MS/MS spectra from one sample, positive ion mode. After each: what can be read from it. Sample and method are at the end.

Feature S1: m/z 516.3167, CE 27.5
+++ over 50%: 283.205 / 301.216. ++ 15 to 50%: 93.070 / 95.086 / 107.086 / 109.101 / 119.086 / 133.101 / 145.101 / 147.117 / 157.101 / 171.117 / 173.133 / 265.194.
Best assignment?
Ion formula probably C26H46NO9+.
Assigned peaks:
283.205 C20H27O+
265.194 C20H25+
173.133 C13H17+
171.117 C13H15+
157.101 C12H13+
147.117 C11H15+
145.101 C11H13+
133.101 C10H13+
119.086 C9H11+
109.101 C8H13+
107.086 C8H11+
95.086 C7H11+
93.070 C7H9+

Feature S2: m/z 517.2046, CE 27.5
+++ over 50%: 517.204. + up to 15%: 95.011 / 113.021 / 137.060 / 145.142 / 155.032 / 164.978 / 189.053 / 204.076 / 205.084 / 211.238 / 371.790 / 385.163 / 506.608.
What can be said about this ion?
The ion is C25H34NaO10+.
Assigned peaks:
517.204 C25H34NaO10+ precursor
385.163 C20H26NaO6+
205.084 C10H14NaO3+
204.076 C10H13NaO3+•
189.053 C9H10NaO3+
155.032 C5H8NaO4+
137.060 C8H9O2+
113.021 C3H6NaO3+
95.011 C3H4NaO2+

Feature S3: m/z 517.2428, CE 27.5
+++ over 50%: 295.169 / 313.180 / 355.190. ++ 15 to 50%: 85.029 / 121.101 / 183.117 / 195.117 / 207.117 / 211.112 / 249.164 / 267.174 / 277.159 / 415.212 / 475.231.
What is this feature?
The ion is C28H37O9+.
Assigned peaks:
415.212 C24H31O6+
355.190 C22H27O4+
313.180 C20H25O3+
295.169 C20H23O2+
277.159 C20H21O+
267.174 C19H23O+
249.164 C19H21+
211.112 C15H15O+
207.117 C16H15+
195.117 C15H15+
183.117 C14H15+
121.101 C9H13+
85.029 C4H5O2+

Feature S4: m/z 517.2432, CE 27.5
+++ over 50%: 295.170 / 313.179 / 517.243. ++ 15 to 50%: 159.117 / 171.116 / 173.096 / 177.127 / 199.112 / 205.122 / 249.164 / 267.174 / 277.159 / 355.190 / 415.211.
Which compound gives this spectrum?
The ion is C28H37O9+.
Assigned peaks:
517.243 C28H37O9+ precursor
415.211 C24H31O6+
355.190 C22H27O4+
295.170 C20H23O2+
277.159 C20H21O+
267.174 C19H23O+
249.164 C19H21+
205.122 C13H17O2+
199.112 C14H15O+
177.127 C12H17O+
173.096 C12H13O+
171.116 C13H15+
159.117 C12H15+

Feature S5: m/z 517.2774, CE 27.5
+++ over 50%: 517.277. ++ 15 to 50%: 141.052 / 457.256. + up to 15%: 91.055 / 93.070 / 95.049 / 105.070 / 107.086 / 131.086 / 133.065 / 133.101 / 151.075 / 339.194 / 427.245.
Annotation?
C27H42NaO8+; most likely C27H42O8 as [M+Na]+. No structure assigned. Class: Prenol lipids.
Assigned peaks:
517.277 C27H42NaO8+ precursor
457.256 C25H38NaO6+
427.245 C24H36NaO5+
339.194 C20H28NaO3+
151.075 C9H11O2+
141.052 C5H10NaO3+
133.101 C10H13+
133.065 C9H9O+
131.086 C10H11+
107.086 C8H11+
105.070 C8H9+
95.049 C6H7O+
93.070 C7H9+
91.055 C7H7+

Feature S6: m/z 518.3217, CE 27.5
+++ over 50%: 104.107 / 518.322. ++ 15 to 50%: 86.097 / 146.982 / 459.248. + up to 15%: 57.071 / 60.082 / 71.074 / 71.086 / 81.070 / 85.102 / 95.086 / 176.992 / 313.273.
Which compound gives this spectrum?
C24H50NO7P, seen as [M+Na]+: LPC 16:0. (lysophosphatidylcholine). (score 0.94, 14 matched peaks).
Assigned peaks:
518.322 C24H50NNaO7P+ precursor
459.248 C21H41NaO7P+
313.273 C19H37O3+
176.992 C3H7NaO5P+
146.982 C2H5NaO4P+
104.107 C5H14NO+
95.086 C7H11+
86.097 C5H12N+
85.102 C6H13+
81.070 C6H9+
71.086 C5H11+
60.082 C3H10N+
57.071 C4H9+

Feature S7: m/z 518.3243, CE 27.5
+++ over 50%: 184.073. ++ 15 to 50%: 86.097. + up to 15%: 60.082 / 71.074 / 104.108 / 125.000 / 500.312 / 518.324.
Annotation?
LPC 18:3, C26H48NO7P, [M+H]+; lysophosphatidylcholine by its class-specific fragments.
Assigned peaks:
518.324 C26H49NO7P+ precursor
184.073 C5H15NO4P+
125.000 C2H6O4P+
86.097 C5H12N+
60.082 C3H10N+

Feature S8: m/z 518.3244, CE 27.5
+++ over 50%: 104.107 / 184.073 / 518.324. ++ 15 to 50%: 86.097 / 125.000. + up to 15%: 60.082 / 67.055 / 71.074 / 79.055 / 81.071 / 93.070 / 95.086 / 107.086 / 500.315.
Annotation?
[M+H]+ of LPC 18:3, C26H48NO7P (rule-based lipid annotation).
Assigned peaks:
518.324 C26H49NO7P+ precursor
500.315 C26H47NO6P+
184.073 C5H15NO4P+
125.000 C2H6O4P+
104.107 C5H14NO+
86.097 C5H12N+
60.082 C3H10N+

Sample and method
Species named by the depositors: Taxus wallichiana var. chinensis
Acquired on: Q Exactive
Data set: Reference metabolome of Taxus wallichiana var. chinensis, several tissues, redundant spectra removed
